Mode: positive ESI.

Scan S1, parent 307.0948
121.0281:100[C7H5O2+] 213.0538:42[C13H9O3+ (C6H6O lost)] 307.0949:100[precursor]
What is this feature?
Ion C19H15O4+, likely [M+H]+ of C19H14O4; structure open. Class: Benzene and substituted derivatives. Elutes at 941 s.
Chance of each structure for C19H14O4 [M+H]+: O=C(c1ccc(O)cc1)c1ccc(O)cc1-c1ccc(O)cc1: 15% | [4-(4-hydroxyphenoxy)phenyl]-(4-hydroxyphenyl)methanone, O=C(c1ccc(O)cc1)c1ccc(Oc2ccc(O)cc2)cc1: 4% | something else: 81%

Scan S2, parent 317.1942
55.0547:5[C4H7+] 67.8961:5 69.0702:5[C5H9+] 83.0491:5[C5H7O+] 95.0859:5[C7H11+] 97.0646:5[C6H9O+] 101.0597:56[C5H9O2+] 111.0439:100[C6H7O2+] 129.0542:69[C6H9O3+] 135.1162:36[C10H15+] 147.0642:24[C6H11O4+] 153.1268:69[C10H17O+] 171.1371:15[C10H19O2+] 281.1737:5[C16H25O4+ (2 H2O lost)]
Best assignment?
Ion C16H29O6+, likely [M+H]+ of C16H28O6; structure open. Elutes at 950 s.

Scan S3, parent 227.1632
85.0649:9[C5H9O+] 93.0699:11[C7H9+] 100.1119:13 107.0853:11[C8H11+] 109.1011:9[C8H13+] 133.1005:19[C10H13+ (C3H10O3 lost)] 139.0741:7[C8H11O2+ (C5H12O lost)] 149.1321:18[C11H17+ (C2H6O3 lost)] 151.1112:5[C10H15O+ (C3H8O2 lost)] 163.1475:19[C12H19+ (CH2O2 + H2O lost)] 173.1324:11[C13H17+ (3 H2O lost)] 181.1584:11[C12H21O+ (CH2O2 lost)] 191.1426:26[C13H19O+ (2 H2O lost)] 209.1525:100[C13H21O2+ (H2O lost)]
What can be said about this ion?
The ion is C13H23O3+. Elutes at 967 s.

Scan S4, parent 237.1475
57.0704:6[C4H9+] 59.0496:6[C3H7O+] 109.0646:10[C7H9O+] 163.0750:8[C10H11O2+ (C4H10O lost)] 191.1421:100[C13H19O+ (CH2O2 lost)] 193.1579:17[C13H21O+ (CO2 lost)] 201.1266:8[C14H17O+ (2 H2O lost)] 219.1368:39[C14H19O2+ (H2O lost)] 237.1477:15[precursor]
What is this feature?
Ion C14H21O3+, likely [M+H]+ of C14H20O3; structure open. Elutes at 978 s.

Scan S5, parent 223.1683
81.0700:16[C6H9+] 95.0854:12[C7H11+] 121.1007:13[C9H13+] 123.0803:14[C8H11O+] 145.1004:13[C11H13+ (C3H10O2 lost)] 147.1163:34[C11H15+ (C3H8O2 lost)] 149.0224:20 161.1315:11[C12H17+ (C2H6O2 lost)] 163.1476:40[C12H19+ (C2H4O2 lost)] 165.1264:7[C11H17O+ (C3H6O lost)] 177.1632:17[C13H21+ (CH2O2 lost)] 187.1473:16[C14H19+ (2 H2O lost)] 205.1578:63[C14H21O+ (H2O lost)] 223.1681:100[precursor]
Identity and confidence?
The ion is C14H23O2+. Elutes at 986 s.

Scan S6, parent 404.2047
69.0338:12[C4H5O+] 105.0697:100[C8H9+] 121.0645:50[C8H9O+] 129.0540:12[C6H9O3+] 147.0645:4[C6H11O4+]
Best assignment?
Ion C22H30NO6+, likely [M+NH4]+ of C22H26O6; structure open. Elutes at 990 s.
Chance of each structure for C22H26O6 [M+NH4]+: Cc1ccc(C2OC3COC(c4ccc(C)cc4)OC3C(C(O)CO)O2)cc1: 47% | Cc1ccc(C2OCC(C(O)C(O)C3COC(c4ccc(C)cc4)O3)O2)cc1: 9% | Cc1ccccc1C1OC2COC(c3ccccc3C)OC2C(C(O)CO)O1: 4% | Cc1ccc(C2OCC(C3OC(c4ccc(C)cc4)OC3C(O)CO)O2)cc1: 3% | something else: 37%

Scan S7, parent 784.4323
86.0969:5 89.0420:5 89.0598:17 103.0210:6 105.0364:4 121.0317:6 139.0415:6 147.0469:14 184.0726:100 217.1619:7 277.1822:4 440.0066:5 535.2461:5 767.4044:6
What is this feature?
No confident match or formula. Elutes at 990 s.

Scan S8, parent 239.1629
57.0704:100[C4H9+] 67.8933:3 83.0854:3 89.0600:3 95.0854:11[C7H11+] 109.1010:3 123.0798:3 151.1477:45[C11H19+ (C3H4O3 lost)] 169.1579:40[C11H21O+ (C3H2O2 lost)] 197.1527:98[C12H21O2+ (C2H2O lost)] 198.0001:9 216.0107:15 221.1529:17[C14H21O2+ (H2O lost)] 239.1636:29[precursor]
What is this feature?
The ion is C14H23O3+. Elutes at 992 s.

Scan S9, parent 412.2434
57.0702:4 62.0605:12[C2H8NO+] 67.8920:8 74.0968:18[C4H12N+] 81.0700:5[C6H9+] 83.0853:3 95.0856:3 109.1014:3 155.0103:4 271.2254:100[C16H31O3+]
Best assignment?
Fragments are those of a lysophosphatidylethanolamine. Mass fits LPE 13:0, C18H38NO7P, as [M+H]+. Elutes at 995 s.

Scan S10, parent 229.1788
67.0546:12[C5H7+] 69.0703:22[C5H9+] 81.0700:40[C6H9+] 83.0858:73[C6H11+] 93.0698:13[C7H9+] 95.0856:100[C7H11+] 97.1012:21[C7H13+] 109.1011:84[C8H13+] 111.0803:13[C7H11O+] 123.1165:18[C9H15+] 135.1166:16[C10H15+ (C3H10O3 lost)] 165.1631:51[C12H21+ (CH2O2 + H2O lost)] 175.1474:40[C13H19+ (3 H2O lost)] 229.1785:78[precursor]
Best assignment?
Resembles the [M+H-H2O]+ spectrum of Dodecanedioic acid (O=C(O)CCCCCCCCCCC(=O)O, m/z 213.1485); the precursor differs by +CH4. Ion formula C13H25O3+. Treat the relationship as a lead only. Elutes at 1003 s.

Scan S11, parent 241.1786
81.0702:14[C6H9+] 83.0857:6[C6H11+] 93.0702:7[C7H9+] 95.0854:26[C7H11+] 97.0647:15[C6H9O+] 107.0852:7[C8H11+] 109.1012:7[C8H13+] 121.1008:28[C9H13+] 131.0854:16[C10H11+] 145.1005:15[C11H13+ (C3H12O3 lost)] 147.1160:56[C11H15+ (C3H10O3 lost)] 187.1472:63[C14H19+ (3 H2O lost)] 205.1580:28[C14H21O+ (2 H2O lost)] 223.1682:100[C14H23O2+ (H2O lost)]
Best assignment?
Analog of FA 18:2;O; mass difference -56.0626, -C4H8. Likely C14H24O3, observed as [M+H]+. Probably C4H8 fewer (shorter chain); the site is not known. The link is tentative. Elutes at 1009 s.

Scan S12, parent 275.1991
71.0495:18[C4H7O+] 107.0854:19[C8H11+] 119.0853:27[C9H11+] 121.1008:29[C9H13+] 133.1007:18[C10H13+] 135.0799:41[C9H11O+] 145.1006:18[C11H13+] 157.1001:28[C12H13+] 159.1159:30[C12H15+] 173.1317:100[C13H17+] 174.1400:19[C13H18+•] 199.1466:26 201.1266:20[C14H17O+ (C4H10O lost)] 257.1886:18[C18H25O+ (H2O lost)]
Identity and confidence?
The ion is C18H27O2+. Class: Prenol lipids. Elutes at 1011 s.

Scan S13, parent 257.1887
109.1006:6[C8H13+] 121.1008:12[C9H13+] 157.1005:12[C12H13+] 159.1170:10[C12H15+ (C6H10O lost)] 173.1315:31[C13H17+ (C5H8O lost)] 183.1162:12[C14H15+ (C4H10O lost)] 187.1112:6[C13H15O+ (C5H10 lost)] 197.1318:11[C15H17+ (C3H8O lost)] 199.1475:27[C15H19+ (C3H6O lost)] 201.1270:13[C14H17O+ (C4H8 lost)] 213.1625:13[C16H21+ (C2H4O lost)] 215.1789:12[C16H23+ (C2H2O lost)] 239.1789:17[C18H23+ (H2O lost)] 257.1886:100[precursor]
What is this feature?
The ion is C18H25O+. Class: Prenol lipids. Possibly an in-source product of S12. Elutes at 1012 s.

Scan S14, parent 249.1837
59.0496:24[C3H7O+] 95.0853:3 115.0748:4 133.0997:3 147.1155:4 161.0953:24[C11H13O+ (C5H12O lost)] 185.0470:4 189.1266:4 191.1422:7[C13H19O+ (C3H6O lost)] 213.1624:4 225.9281:4 231.1732:100[C16H23O+ (H2O lost)] 249.1838:54[precursor]
Annotation?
Ion C16H25O2+, likely [M+H]+ of C16H24O2; structure open. Elutes at 1012 s.
Chance of each structure for C16H24O2 [M+H]+: CC1=C2CC3CC(CO)C(C)C2(CC1=O)C3(C)C: 12% | CCCC1CCC2=C(CCC3(C)C2=CCC3O)O1: 8% | CC1(C)CCCC2(C)C1=CC(=O)C1(C)OCCC21: 4% | something else: 76%

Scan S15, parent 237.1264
59.0497:8[C3H7O+] 91.0543:100[C7H7+] 105.0696:5[C8H9+] 107.0490:5[C7H7O+] 178.0769:4 191.0847:12[C15H11+ (C2H6O lost)] 204.0923:8 219.1158:49[C17H15+ (H2O lost)] 237.1272:6[precursor]
Identity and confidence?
Ion C17H17O+, likely [M+H]+ of C17H16O; structure open. Elutes at 1015 s.
Chance of each structure for C17H16O [M+H]+: OCC1CC2c3ccccc3C1c1ccccc12: 34% | OC1CCC2c3ccccc3C1c1ccccc12: 7% | OC1CC2c3ccccc3C(C1)c1ccccc12: 7% | CC(O)C1c2ccccc2C=Cc2ccccc21: 5% | CC(O)C12CC(c3ccccc31)c1ccccc12: 4% | something else: 43%

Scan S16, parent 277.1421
55.0547:11[C4H7+] 57.0704:21[C4H9+] 149.0227:100[C8H5O3+] 175.0748:15[C11H11O2+] 203.0694:4
Annotation?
Ion C16H21O4+, likely [M+H]+ of C16H20O4; structure open. Elutes at 1021 s.
Chance of each structure for C16H20O4 [M+H]+: Phthalic acid, isobutyl 2-methylallyl ester, C=C(C)COC(=O)c1ccccc1C(=O)OCC(C)C: 9% | C=C(C)COC(=O)c1ccccc1C(=O)OCCCC (in silico): 4% | something else: 87%

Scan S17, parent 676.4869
57.0704:11[C4H9+] 69.0702:10[C5H9+] 71.0859:13[C5H11+] 81.0701:26[C6H9+] 83.0856:23[C6H11+] 95.0856:39[C7H11+] 97.1010:24[C7H13+] 109.1011:23[C8H13+] 111.1168:10[C8H15+] 123.1164:12[C9H15+] 184.0724:40[C5H15NO4P+] 237.2196:19 521.4547:23[C33H61O4+] 535.4708:100[C34H63O4+]
Which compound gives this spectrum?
The ion is C36H71NO8P+. Elutes at 1022 s.

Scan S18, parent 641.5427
84.0809:77[C5H10N+] 129.1017:100[C6H13N2O+] 130.0856:28[C6H12NO2+] 147.1125:24[C6H15N2O2+] 173.0923:5[C7H13N2O3+] 320.2935:6[C21H38NO+] 330.9622:4 365.3154:15[C22H41N2O2+] 383.3243:71 401.3363:16[C22H45N2O4+] 402.0960:4 586.8750:4 641.5427:16[precursor]
What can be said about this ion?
Ion C37H73N2O6+, likely [M+H]+ of C37H72N2O6; structure open. Class: Carboxylic acids and derivatives. Elutes at 1023 s.

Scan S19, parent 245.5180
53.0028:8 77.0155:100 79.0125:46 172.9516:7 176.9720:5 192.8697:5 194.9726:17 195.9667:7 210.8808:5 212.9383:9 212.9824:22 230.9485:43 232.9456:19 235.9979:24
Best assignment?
Unknown. Elutes at 1025 s.

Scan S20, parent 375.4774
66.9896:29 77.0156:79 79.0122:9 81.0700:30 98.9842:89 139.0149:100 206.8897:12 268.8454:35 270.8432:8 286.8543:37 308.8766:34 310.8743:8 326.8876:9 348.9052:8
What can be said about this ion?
Unknown. Elutes at 1026 s.

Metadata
Organism: Arcticibacterium luteifluviistationis
Instrument: Q Exactive Plus
Study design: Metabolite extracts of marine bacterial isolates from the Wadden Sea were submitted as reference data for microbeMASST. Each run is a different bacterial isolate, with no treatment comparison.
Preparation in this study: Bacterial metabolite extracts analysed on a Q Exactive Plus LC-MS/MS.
Material: bacterial metabolite extract
Setting: Wadden Sea isolate
Data set: microbeMASST submission MPI Bremen
Repository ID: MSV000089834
